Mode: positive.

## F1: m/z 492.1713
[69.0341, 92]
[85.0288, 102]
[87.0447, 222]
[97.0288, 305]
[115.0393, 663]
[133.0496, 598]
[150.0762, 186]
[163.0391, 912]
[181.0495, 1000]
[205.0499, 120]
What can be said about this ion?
Ion C20H30NO13+, likely [M+NH4]+ of C20H26O13; structure open. Likely class: Organooxygen compounds. Confidence 0.99. Retention time: 226 s.
Annotated peaks: m/z 69.0341 C4H5O+; m/z 85.0288 C4H5O2+; m/z 87.0447 C4H7O2+; m/z 97.0288 C5H5O2+; m/z 115.0393 C5H7O3+; m/z 133.0496 C5H9O4+; m/z 150.0762 C5H12NO4+; m/z 163.0391 C9H7O3+; m/z 181.0495 C9H9O4+; m/z 205.0499 C11H9O4+
Possible structures for C20H26O13 [M+NH4]+ (probability): Caffeic acid [apiosyl-(1->6)-glucosyl] ester, O=C(C=Cc1ccc(O)c(O)c1)OC1OC(COC2OCC(O)(CO)C2O)C(O)C(O)C1O, p=12%; O=C(O)C=Cc1ccc(OC2OC(COC3OCC(O)(CO)C3O)C(O)C(O)C2O)c(O)c1 (in silico), p=3%; O=C(O)C=Cc1ccc(OC2OC(CO)C(O)C(O)C2OC2OCC(O)(CO)C2O)c(O)c1 (in silico), p=3%; something else, p=82%

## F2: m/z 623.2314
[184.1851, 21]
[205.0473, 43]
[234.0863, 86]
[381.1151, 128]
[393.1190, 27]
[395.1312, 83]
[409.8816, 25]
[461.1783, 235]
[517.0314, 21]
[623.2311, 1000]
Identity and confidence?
Ion C28H40NaO14+, likely [M+Na]+ of C28H40O14; structure open. Likely class: Lignan glycosides. Confidence 0.97. Retention time: 251 s.
Annotated peaks: m/z 205.0473 C9H10NaO4+; m/z 234.0863 C11H15NaO4+•; m/z 461.1783 C22H30NaO9+ loss of C6H10O5; m/z 623.2311 C28H40NaO14+ (precursor)
Possible structures for C28H40O14 [M+Na]+ (probability): COc1cc(CCCO)cc(OC)c1OC(CO)C(O)c1cc(OC)c(OC2OC(CO)C(O)C(O)C2O)c(OC)c1 (in silico), p=16%; something else, p=84%

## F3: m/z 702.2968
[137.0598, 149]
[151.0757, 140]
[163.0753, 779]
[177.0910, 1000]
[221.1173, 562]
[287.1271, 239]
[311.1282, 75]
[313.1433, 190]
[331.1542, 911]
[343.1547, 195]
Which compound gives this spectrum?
Ion C32H48NO16+, likely [M+NH4]+ of C32H44O16; structure open. Likely class: 2-arylbenzofuran flavonoids. Confidence 0.99. Retention time: 256 s.
Annotated peaks: m/z 137.0598 C8H9O2+; m/z 151.0757 C9H11O2+; m/z 163.0753 C10H11O2+; m/z 177.0910 C11H13O2+; m/z 221.1173 C13H17O3+; m/z 311.1282 C19H19O4+; m/z 331.1542 C19H23O5+; m/z 343.1547 C20H23O5+

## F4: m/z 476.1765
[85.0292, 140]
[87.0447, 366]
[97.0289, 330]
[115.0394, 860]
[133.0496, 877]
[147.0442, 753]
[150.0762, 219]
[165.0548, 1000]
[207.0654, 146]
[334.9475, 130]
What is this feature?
Ion formula C20H30NO12+; adduct and structure open. Confidence 1.00. Retention time: 222 s.
Annotated peaks: m/z 85.0292 C4H5O2+; m/z 87.0447 C4H7O2+; m/z 97.0289 C5H5O2+; m/z 115.0394 C5H7O3+; m/z 133.0496 C5H9O4+; m/z 147.0442 C9H7O2+; m/z 150.0762 C5H12NO4+; m/z 165.0548 C9H9O3+; m/z 207.0654 C11H11O4+

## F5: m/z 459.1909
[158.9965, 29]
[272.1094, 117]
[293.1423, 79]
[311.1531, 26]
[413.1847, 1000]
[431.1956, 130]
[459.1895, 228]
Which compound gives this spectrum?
No confident match or formula. Retention time: 274 s.

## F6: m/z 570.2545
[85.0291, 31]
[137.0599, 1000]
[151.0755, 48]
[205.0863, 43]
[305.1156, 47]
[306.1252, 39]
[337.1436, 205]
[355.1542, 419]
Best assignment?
Ion C27H40NO12+, likely [M+NH4]+ of C27H36O12; structure open. Confidence 0.98. Retention time: 280 s.
Annotated peaks: m/z 137.0599 C8H9O2+; m/z 151.0755 C9H11O2+; m/z 205.0863 C12H13O3+

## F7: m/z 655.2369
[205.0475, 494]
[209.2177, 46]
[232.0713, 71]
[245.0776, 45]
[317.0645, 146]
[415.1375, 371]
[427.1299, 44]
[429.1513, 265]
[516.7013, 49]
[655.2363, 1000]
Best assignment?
Ion C32H40NaO13+, likely [M+Na]+ of C32H40O13; structure open. Confidence 0.93. Retention time: 307 s.
Annotated peaks: m/z 205.0475 C9H10NaO4+; m/z 232.0713 C11H13NaO4+•; m/z 317.0645 C14H14NaO7+; m/z 415.1375 C20H24NaO8+; m/z 655.2363 C32H40NaO13+ (precursor)
Possible structures for C32H40O13 [M+Na]+ (probability): COc1cc(C(O)C(CO)Oc2c(OC)cc(C(O)C(CO)Oc3c(OC)cc(C=CCO)cc3OC)cc2OC)ccc1O (in silico), p=8%; COc1cc(C(O)C(CO)Oc2c(OC)cc(C=CCO)cc2OC)ccc1OC(CO)C(O)c1cc(OC)c(O)c(OC)c1 (in silico), p=3%; something else, p=89%

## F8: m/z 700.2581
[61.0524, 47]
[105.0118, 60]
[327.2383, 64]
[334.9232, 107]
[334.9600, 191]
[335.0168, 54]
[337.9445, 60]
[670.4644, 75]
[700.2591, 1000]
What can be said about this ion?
No annotation. Retention time: 322 s.

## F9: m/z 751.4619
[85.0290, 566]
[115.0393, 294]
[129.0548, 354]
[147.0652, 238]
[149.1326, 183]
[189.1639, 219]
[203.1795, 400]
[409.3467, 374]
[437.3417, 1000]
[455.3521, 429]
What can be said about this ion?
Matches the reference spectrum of alpha-Hederin. Formula C41H66O12, ion [M+H]+, structure C1(OC2OC(C)C(O)C(O)C2O)C(OC2CCC3(C)C(CCC4(C)C3CC=C3C5CC(C)(C)CCC5(C(=O)O)CCC34C)C2(C)CO)OCC(O)C1O. Isomers are not excluded. Class: Prenol lipids. Retention time: 426 s.
Annotated peaks: m/z 85.0290 C4H5O2+; m/z 115.0393 C5H7O3+; m/z 129.0548 C6H9O3+; m/z 147.0652 C6H11O4+; m/z 149.1326 C11H17+; m/z 189.1639 C14H21+; m/z 203.1795 C15H23+; m/z 409.3467 C29H45O+; m/z 437.3417 C30H45O2+; m/z 455.3521 C30H47O3+

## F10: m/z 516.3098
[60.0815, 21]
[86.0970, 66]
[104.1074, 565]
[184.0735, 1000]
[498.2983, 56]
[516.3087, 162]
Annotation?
Fragments are those of a lysophosphatidylcholine. Mass fits LPC 18:4, C26H46NO7P, as [M+H]+. Retention time: 444 s.
Annotated peaks: m/z 86.0970 C5H12N+; m/z 104.1074 C5H14NO+; m/z 184.0735 C5H15NO4P+; m/z 498.2983 C26H45NO6P+ loss of H2O; m/z 516.3087 C26H47NO7P+ (precursor)

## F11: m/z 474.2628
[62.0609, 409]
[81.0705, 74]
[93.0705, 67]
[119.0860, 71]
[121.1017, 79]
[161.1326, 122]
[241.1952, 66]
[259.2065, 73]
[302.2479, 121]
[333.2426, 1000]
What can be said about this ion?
Fragments are those of a lysophosphatidylethanolamine. Mass fits LPE 18:4, C23H40NO7P, as [M+H]+. Retention time: 443 s.
Annotated peaks: m/z 62.0609 C2H8NO+; m/z 81.0705 C6H9+; m/z 93.0705 C7H9+; m/z 119.0860 C9H11+; m/z 121.1017 C9H13+; m/z 161.1326 C12H17+; m/z 241.1952 C18H25+; m/z 259.2065 C18H27O+; m/z 302.2479 C20H32NO+ loss of C3H9O6P; m/z 333.2426 C21H33O3+ loss of C2H8NO4P

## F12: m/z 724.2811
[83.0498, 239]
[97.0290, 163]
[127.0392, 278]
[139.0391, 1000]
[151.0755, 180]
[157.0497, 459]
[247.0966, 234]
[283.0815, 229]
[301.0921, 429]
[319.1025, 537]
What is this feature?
Ion C34H46NO16+, likely [M+NH4]+ of C34H42O16; structure open. Likely class: Lignan glycosides. Confidence 0.99. Retention time: 289 s.
Annotated peaks: m/z 83.0498 C5H7O+; m/z 97.0290 C5H5O2+; m/z 127.0392 C6H7O3+; m/z 139.0391 C7H7O3+; m/z 151.0755 C9H11O2+; m/z 157.0497 C7H9O4+; m/z 247.0966 C14H15O4+; m/z 283.0815 C13H15O7+; m/z 301.0921 C13H17O8+; m/z 319.1025 C13H19O9+

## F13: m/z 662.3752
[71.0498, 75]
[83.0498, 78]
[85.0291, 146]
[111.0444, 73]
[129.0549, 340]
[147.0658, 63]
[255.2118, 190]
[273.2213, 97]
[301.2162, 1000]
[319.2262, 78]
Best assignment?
Ion C32H56NO13+, likely [M+NH4]+ of C32H52O13; structure open. Likely class: Prenol lipids. Confidence 0.97. Retention time: 309 s.
Annotated peaks: m/z 71.0498 C4H7O+; m/z 83.0498 C5H7O+; m/z 85.0291 C4H5O2+; m/z 111.0444 C6H7O2+; m/z 129.0549 C6H9O3+; m/z 147.0658 C6H11O4+; m/z 255.2118 C19H27+; m/z 273.2213 C19H29O+; m/z 301.2162 C20H29O2+

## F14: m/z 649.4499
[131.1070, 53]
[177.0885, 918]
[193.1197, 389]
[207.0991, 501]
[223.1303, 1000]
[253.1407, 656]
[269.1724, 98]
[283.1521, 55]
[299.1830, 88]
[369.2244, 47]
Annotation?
Unassigned. Retention time: 447 s.

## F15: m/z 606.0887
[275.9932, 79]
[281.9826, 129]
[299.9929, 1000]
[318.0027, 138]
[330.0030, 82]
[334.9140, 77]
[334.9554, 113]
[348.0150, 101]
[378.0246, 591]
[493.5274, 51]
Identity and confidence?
Not annotated. Retention time: 119 s.

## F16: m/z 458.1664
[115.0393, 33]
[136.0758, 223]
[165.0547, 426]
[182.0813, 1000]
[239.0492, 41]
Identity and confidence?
Ion formula C20H28NO11+; adduct and structure open. Likely class: Carboxylic acids and derivatives. Confidence 0.99. Retention time: 116 s.
Annotated peaks: m/z 136.0758 C8H10NO+; m/z 165.0547 C9H9O3+; m/z 182.0813 C9H12NO3+

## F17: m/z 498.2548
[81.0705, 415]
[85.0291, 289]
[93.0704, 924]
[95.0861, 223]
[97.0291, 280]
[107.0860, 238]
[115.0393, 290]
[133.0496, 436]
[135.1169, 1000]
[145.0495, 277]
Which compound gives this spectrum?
Ion C21H40NO12+, likely [M+NH4]+ of C21H36O12; structure open. Confidence 0.98. Retention time: 255 s.
Annotated peaks: m/z 81.0705 C6H9+; m/z 85.0291 C4H5O2+; m/z 93.0704 C7H9+; m/z 95.0861 C7H11+; m/z 97.0291 C5H5O2+; m/z 107.0860 C8H11+; m/z 115.0393 C5H7O3+; m/z 133.0496 C5H9O4+; m/z 135.1169 C10H15+; m/z 145.0495 C6H9O4+

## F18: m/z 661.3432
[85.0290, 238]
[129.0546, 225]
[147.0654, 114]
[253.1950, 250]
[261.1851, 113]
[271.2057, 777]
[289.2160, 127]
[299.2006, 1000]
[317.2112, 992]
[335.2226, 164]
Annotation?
Ion C32H53O14+, likely [M+H]+ of C32H52O14; structure open. Likely class: Prenol lipids. Confidence 0.97. Retention time: 291 s.
Annotated peaks: m/z 85.0290 C4H5O2+; m/z 129.0546 C6H9O3+; m/z 147.0654 C6H11O4+; m/z 261.1851 C17H25O2+; m/z 271.2057 C19H27O+; m/z 299.2006 C20H27O2+; m/z 317.2112 C20H29O3+; m/z 335.2226 C20H31O4+

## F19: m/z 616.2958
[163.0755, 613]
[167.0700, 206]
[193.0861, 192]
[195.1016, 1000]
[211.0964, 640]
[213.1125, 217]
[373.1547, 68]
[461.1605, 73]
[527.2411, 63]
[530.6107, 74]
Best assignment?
Ion C29H46NO13+, likely [M+NH4]+ of C29H42O13; structure open. Confidence 0.98. Retention time: 258 s.
Annotated peaks: m/z 163.0755 C10H11O2+; m/z 193.0861 C11H13O3+; m/z 195.1016 C11H15O3+; m/z 213.1125 C11H17O4+

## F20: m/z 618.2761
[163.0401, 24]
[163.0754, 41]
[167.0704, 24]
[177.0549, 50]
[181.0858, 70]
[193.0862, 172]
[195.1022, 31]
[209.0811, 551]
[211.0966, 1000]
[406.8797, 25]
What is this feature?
Ion C28H44NO14+, likely [M+NH4]+ of C28H40O14; structure open. Likely class: Lignan glycosides. Confidence 1.00. Retention time: 251 s.
Annotated peaks: m/z 163.0754 C10H11O2+; m/z 177.0549 C10H9O3+; m/z 193.0862 C11H13O3+; m/z 209.0811 C11H13O4+; m/z 211.0966 C11H15O4+
Possible structures for C28H40O14 [M+NH4]+ (probability): COc1cc(C(OC2OC(CO)C(O)C(O)C2O)C(CO)Oc2c(OC)cc(CCCO)cc2OC)cc(OC)c1O (in silico), p=6%; COc1cc(CCCO)cc(OC)c1OC(CO)C(O)c1cc(OC)c(OC2OC(CO)C(O)C(O)C2O)c(OC)c1 (in silico), p=4%; COc1cc(C(O)C(COC2OC(CO)C(O)C(O)C2O)Oc2c(OC)cc(CCCO)cc2OC)cc(OC)c1O (in silico), p=3%; something else, p=87%

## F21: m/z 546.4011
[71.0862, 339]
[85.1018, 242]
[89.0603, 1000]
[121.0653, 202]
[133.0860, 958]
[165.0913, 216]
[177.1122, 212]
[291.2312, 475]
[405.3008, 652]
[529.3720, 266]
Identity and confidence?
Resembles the [M+NH4]+ spectrum of Nonoxynol-9 (CCCCCCCCCc1ccc(OCCOCCOCCOCCOCCOCCOCCOCCOCCO)cc1, m/z 634.4525); the precursor differs by -C4H8O2. Formula C29H52O8, [M+NH4]+. Treat the relationship as a lead only. Retention time: 437 s.
Annotated peaks: m/z 71.0862 C5H11+; m/z 85.1018 C6H13+; m/z 121.0653 C8H9O+; m/z 165.0913 C10H13O2+

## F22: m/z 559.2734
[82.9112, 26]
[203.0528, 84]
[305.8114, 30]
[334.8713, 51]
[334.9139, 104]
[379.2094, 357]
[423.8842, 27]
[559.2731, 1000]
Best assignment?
Ion C25H44NaO12+, likely [M+Na]+ of C25H44O12; structure open. This ion alone may not settle the call. Confidence 0.93. Retention time: 239 s.
Annotated peaks: m/z 203.0528 C6H12NaO6+; m/z 379.2094 C19H32NaO6+ loss of C6H12O6; m/z 559.2731 C25H44NaO12+ (precursor)

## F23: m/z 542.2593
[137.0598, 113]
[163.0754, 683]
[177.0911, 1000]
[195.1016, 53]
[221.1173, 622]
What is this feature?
Ion C26H40NO11+, likely [M+NH4]+ of C26H36O11; structure open. Confidence 0.99. Retention time: 258 s.
Annotated peaks: m/z 137.0598 C8H9O2+; m/z 163.0754 C10H11O2+; m/z 177.0911 C11H13O2+; m/z 195.1016 C11H15O3+; m/z 221.1173 C13H17O3+

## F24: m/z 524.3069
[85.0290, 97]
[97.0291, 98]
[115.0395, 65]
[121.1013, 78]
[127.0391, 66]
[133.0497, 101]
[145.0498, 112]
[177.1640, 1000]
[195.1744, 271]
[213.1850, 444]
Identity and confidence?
Ion C24H46NO11+, likely [M+NH4]+ of C24H42O11; structure open. Confidence 0.97. Retention time: 262 s.
Annotated peaks: m/z 85.0290 C4H5O2+; m/z 97.0291 C5H5O2+; m/z 115.0395 C5H7O3+; m/z 121.1013 C9H13+; m/z 127.0391 C6H7O3+; m/z 133.0497 C5H9O4+; m/z 145.0498 C6H9O4+; m/z 177.1640 C13H21+; m/z 195.1744 C13H23O+; m/z 213.1850 C13H25O2+

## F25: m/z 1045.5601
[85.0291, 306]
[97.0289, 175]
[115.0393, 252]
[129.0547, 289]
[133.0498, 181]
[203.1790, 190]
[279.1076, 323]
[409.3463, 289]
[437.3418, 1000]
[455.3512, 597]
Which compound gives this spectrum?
Ion C52H85O21+, likely [M+H]+ of C52H84O21; structure open. Likely class: Prenol lipids. Confidence 0.97. Retention time: 391 s.
Annotated peaks: m/z 85.0291 C4H5O2+; m/z 97.0289 C5H5O2+; m/z 115.0393 C5H7O3+; m/z 129.0547 C6H9O3+; m/z 133.0498 C5H9O4+; m/z 279.1076 C11H19O8+; m/z 437.3418 C30H45O2+

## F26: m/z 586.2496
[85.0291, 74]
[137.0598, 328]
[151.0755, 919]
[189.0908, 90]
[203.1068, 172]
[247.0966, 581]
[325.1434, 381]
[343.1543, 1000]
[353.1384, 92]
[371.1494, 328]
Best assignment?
Ion C27H40NO13+, likely [M+NH4]+ of C27H36O13; structure open. Likely class: Lignan glycosides. Confidence 0.92. Retention time: 283 s.
Annotated peaks: m/z 85.0291 C4H5O2+; m/z 137.0598 C8H9O2+; m/z 151.0755 C9H11O2+; m/z 203.1068 C13H15O2+; m/z 247.0966 C14H15O4+; m/z 343.1543 C20H23O5+
Possible structures for C27H36O13 [M+NH4]+ (probability): COc1ccc(CC(CO)C(O)(Cc2ccc(OC3OC(CO)C(O)C(O)C3O)c(OC)c2)C(=O)O)cc1OC (in silico), p=12%; something else, p=88%

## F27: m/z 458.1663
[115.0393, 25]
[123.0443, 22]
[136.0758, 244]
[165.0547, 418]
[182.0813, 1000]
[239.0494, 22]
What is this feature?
Ion formula C20H28NO11+; adduct and structure open. Likely class: Carboxylic acids and derivatives. Confidence 0.99. Retention time: 137 s.
Annotated peaks: m/z 136.0758 C8H10NO+; m/z 165.0547 C9H9O3+; m/z 182.0813 C9H12NO3+

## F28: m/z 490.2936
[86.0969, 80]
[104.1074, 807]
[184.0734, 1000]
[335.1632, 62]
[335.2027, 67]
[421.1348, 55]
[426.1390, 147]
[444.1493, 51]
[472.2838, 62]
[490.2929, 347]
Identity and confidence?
LPC 16:3, C24H44NO7P, [M+H]+; lysophosphatidylcholine by its class-specific fragments. Retention time: 432 s.
Annotated peaks: m/z 86.0969 C5H12N+; m/z 104.1074 C5H14NO+; m/z 184.0734 C5H15NO4P+; m/z 335.1632 C15H28O6P+ loss of C9H17NO; m/z 472.2838 C24H43NO6P+ loss of H2O; m/z 490.2929 C24H45NO7P+ (precursor)

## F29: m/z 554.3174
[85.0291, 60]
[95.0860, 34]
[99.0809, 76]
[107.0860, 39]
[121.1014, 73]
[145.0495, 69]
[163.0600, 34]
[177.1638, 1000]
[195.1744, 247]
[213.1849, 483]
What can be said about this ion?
Ion C25H48NO12+, likely [M+NH4]+ of C25H44O12; structure open. Confidence 0.99. Retention time: 235 s.
Annotated peaks: m/z 85.0291 C4H5O2+; m/z 99.0809 C6H11O+; m/z 121.1014 C9H13+; m/z 145.0495 C6H9O4+; m/z 177.1638 C13H21+; m/z 195.1744 C13H23O+; m/z 213.1849 C13H25O2+

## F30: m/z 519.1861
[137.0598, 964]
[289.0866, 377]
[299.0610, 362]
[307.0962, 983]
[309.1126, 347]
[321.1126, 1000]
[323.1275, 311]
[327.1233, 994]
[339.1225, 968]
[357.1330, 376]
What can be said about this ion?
Ion formula C26H31O11+; adduct and structure open. Confidence 0.98. Retention time: 303 s.
Annotated peaks: m/z 137.0598 C8H9O2+; m/z 299.0610 C9H15O11+; m/z 309.1126 C19H17O4+; m/z 321.1126 C20H17O4+ loss of C6H14O7; m/z 327.1233 C19H19O5+ loss of C7H12O6

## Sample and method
Sample origin: Anemone tomentosa
Instrument: Orbitrap Fusion
Study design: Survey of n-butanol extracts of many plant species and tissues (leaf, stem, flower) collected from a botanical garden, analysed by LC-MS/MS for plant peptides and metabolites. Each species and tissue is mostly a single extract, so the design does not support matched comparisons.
Material: leaf
Setting: botanical garden, adult live plants
Data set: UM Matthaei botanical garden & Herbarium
